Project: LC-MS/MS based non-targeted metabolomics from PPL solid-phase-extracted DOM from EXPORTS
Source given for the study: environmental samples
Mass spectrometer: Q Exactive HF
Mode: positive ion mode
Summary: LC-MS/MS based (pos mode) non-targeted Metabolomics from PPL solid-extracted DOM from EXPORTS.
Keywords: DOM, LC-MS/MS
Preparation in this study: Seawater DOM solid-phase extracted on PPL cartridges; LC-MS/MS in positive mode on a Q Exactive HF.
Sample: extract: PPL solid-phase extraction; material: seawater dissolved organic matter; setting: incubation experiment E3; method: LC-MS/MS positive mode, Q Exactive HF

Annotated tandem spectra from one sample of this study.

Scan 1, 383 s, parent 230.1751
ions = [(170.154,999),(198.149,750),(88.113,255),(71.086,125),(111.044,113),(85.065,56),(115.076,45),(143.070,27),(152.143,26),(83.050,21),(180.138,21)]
Assigned ions: 198.149 C11H20NO2+, 170.154 C10H20NO+. Ion C12H24NO3+, likely [M+H]+ of C12H23NO3; structure open.

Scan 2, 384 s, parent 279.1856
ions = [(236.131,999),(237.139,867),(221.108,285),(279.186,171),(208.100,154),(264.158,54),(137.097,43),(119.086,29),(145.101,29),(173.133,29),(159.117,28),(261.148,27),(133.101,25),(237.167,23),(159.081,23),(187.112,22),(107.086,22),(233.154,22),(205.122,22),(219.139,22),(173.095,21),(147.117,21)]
Assigned ions: 237.139 C16H17N2+, 221.108 C15H13N2+. Ion C19H23N2+, likely [M+H]+ of C19H22N2; structure open.
Ranked candidates for C19H22N2 [M+H]+: CCN(c1ccc(-c2cc3ccccc3[nH]2)cc1)C(C)C (in silico) (10%); none of these (90%)

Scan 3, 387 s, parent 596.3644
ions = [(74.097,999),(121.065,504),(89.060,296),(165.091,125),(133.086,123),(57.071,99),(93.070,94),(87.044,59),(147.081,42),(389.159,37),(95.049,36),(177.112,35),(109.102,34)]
The ion is C28H54NO12+. Likely class: Phenol ethers.

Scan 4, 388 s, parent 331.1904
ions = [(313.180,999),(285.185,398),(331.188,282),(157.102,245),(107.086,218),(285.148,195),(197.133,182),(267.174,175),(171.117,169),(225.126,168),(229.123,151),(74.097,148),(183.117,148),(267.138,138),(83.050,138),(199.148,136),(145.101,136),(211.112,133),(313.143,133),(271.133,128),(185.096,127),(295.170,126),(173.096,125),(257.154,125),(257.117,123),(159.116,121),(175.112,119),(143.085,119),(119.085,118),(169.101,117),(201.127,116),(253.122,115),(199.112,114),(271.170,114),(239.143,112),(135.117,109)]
The ion is C20H27O4+.

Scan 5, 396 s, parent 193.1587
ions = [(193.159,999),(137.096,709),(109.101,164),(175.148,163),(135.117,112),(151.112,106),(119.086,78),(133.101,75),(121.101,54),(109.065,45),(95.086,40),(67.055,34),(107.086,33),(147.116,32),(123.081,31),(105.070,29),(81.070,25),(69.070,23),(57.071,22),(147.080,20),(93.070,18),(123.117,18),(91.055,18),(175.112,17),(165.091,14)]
Peaks explained: 175.148 C13H19+, 137.096 C9H13O+, 135.117 C10H15+, 109.101 C8H13+. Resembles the [M+H]+ spectrum of Cashmeran (CC1C(C)(C)C2=C(C(=O)CCC2)C1(C)C, m/z 207.1743); the precursor differs by -CH2. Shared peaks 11, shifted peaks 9. Likely C13H20O, observed as [M+H]+. Probably one CH2 fewer (demethylated form or lower homolog); the site is not known. The scaffold is a hypothesis.

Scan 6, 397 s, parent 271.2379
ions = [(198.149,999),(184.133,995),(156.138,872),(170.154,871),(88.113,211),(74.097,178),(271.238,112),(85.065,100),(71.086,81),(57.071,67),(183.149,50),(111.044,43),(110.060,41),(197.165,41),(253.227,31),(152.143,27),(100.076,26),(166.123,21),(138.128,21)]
Ion C15H31N2O2+, likely [M+H]+ of C15H30N2O2; structure open.
Ranked candidates for C15H30N2O2 [M+H]+: CCCCCNC(=O)CCCCC(=O)NCCCC (in silico) (15%); none of these (85%)

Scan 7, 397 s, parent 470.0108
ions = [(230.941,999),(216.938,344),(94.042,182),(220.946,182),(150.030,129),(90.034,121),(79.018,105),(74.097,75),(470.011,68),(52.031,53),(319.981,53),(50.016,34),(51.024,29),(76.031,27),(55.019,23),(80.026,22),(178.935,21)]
Putatively Iodonitrotetrazolium (C19H13IN5O2, [M]+): O=[N+]([O-])c1ccc(-[n+]2nc(-c3ccccc3)nn2-c2ccc(I)cc2)cc1 Regioisomers cannot be ruled out by MS2. (Organoheterocyclic compounds / Azoles)

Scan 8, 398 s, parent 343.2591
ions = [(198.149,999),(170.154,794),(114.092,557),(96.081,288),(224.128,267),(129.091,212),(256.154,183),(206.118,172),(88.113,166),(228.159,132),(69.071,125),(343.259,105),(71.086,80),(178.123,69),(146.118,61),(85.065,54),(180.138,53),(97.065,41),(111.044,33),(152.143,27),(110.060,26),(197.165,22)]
The ion is C18H35N2O4+.

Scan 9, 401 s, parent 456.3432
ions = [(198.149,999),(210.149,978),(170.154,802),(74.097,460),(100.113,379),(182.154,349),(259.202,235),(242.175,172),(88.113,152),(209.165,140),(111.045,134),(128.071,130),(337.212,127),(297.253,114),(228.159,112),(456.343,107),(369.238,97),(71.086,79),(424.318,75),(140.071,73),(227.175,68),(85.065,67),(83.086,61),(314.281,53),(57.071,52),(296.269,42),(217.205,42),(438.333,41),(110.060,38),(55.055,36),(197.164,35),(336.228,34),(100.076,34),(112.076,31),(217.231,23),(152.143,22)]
Main product ions: 210.149 C12H20NO2+, 198.149 C11H20NO2+, 170.154 C10H20NO+, 74.097 C4H12N+. The ion is C24H46N3O5+.

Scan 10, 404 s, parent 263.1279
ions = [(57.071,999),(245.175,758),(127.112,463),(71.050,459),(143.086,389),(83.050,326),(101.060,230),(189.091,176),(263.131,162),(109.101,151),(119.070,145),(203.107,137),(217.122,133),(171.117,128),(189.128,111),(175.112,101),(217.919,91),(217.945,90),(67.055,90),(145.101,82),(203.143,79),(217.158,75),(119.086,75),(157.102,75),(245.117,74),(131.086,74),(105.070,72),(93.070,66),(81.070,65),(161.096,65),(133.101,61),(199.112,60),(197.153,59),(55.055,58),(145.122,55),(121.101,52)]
The ion is C15H19O4+.

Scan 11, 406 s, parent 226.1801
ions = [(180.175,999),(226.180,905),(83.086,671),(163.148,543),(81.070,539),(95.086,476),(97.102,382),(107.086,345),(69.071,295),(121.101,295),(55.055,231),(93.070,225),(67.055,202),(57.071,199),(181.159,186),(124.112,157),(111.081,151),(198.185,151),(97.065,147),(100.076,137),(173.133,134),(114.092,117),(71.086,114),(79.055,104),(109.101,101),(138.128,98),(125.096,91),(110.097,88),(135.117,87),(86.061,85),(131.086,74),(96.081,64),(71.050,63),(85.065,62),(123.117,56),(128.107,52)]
Fragments: 180.175 C12H22N+, 83.086 C6H11+. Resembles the [M+H-H2O]+ spectrum of FA 13:1;O2 (m/z 227.1642); the precursor differs by +HN -O. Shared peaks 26, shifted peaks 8. That gives C13H24NO2+. Probably O replaced by NH (such as acid to amide); the site is not known. Treat the relationship as a lead only.

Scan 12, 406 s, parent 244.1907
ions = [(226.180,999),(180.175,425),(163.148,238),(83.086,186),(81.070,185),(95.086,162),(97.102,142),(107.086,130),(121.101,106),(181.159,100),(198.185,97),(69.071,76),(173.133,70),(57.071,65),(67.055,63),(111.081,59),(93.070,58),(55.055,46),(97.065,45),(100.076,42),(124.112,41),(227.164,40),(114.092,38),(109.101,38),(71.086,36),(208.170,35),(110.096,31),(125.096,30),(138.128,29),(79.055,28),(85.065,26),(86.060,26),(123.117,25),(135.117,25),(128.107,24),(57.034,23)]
Fragment formulas: 226.180 C13H24NO2+, 180.175 C12H22N+. Ion C13H26NO3+, likely [M+H]+ of C13H25NO3; structure open. Likely class: Fatty Acyls.
Ranked candidates for C13H25NO3 [M+H]+: 13-amino-13-oxotridecanoic acid, NC(=O)CCCCCCCCCCCC(=O)O (in silico) (21%); none of these (79%)

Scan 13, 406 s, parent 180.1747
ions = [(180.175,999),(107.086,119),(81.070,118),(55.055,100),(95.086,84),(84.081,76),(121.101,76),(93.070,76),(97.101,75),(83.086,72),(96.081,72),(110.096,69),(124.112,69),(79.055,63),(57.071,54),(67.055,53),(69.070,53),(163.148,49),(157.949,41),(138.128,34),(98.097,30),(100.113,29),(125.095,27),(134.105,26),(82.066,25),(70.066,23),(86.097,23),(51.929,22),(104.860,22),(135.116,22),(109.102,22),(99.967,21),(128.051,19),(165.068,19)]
Peaks explained: 107.086 C8H11+, 81.070 C6H9+, 55.055 C4H7+. The ion is C12H22N+.

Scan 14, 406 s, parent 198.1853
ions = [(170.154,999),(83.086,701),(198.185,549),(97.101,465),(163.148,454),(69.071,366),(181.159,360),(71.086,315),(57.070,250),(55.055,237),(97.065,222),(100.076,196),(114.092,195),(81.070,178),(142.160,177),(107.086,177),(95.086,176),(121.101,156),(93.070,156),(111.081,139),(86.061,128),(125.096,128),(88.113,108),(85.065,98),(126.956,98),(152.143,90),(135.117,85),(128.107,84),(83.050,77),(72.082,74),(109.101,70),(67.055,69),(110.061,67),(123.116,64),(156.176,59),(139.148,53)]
Peaks explained: 170.154 C10H20NO+, 83.086 C6H11+. The ion is C12H24NO+.

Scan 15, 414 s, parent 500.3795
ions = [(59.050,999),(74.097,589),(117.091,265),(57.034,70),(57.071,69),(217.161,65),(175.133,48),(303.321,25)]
Fragments: 117.091 C6H13O2+, 59.050 C3H7O+. The ion is C24H54NO9+. Likely class: Organooxygen compounds.

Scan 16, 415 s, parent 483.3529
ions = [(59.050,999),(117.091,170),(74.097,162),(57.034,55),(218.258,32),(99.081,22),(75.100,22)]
Assigned ions: 117.091 C6H13O2+, 59.050 C3H7O+, 57.034 C3H5O+. PPG (8), C24H50O9, [M+H]+, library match (level 2). SMILES C(C)(COC(C)COC(C)CO)OCC(C)OCC(C)OCC(C)OCC(C)OCC(C)O. Class: Organic oxygen compounds > Organooxygen compounds.

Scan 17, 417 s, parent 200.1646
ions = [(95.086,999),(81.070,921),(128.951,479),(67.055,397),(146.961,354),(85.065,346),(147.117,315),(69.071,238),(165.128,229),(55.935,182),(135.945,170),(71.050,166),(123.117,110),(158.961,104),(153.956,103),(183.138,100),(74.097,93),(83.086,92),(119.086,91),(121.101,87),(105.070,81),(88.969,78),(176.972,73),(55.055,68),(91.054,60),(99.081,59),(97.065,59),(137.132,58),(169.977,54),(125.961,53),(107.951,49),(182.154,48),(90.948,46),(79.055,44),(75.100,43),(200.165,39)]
Fragments: 95.086 C7H11+, 81.070 C6H9+. The ion is C11H22NO2+.

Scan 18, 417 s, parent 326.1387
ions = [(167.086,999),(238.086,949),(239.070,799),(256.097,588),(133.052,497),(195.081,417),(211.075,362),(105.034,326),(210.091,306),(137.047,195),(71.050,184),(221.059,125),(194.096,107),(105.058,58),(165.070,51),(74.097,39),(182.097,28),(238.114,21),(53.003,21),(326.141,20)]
The ion is C19H20NO4+.
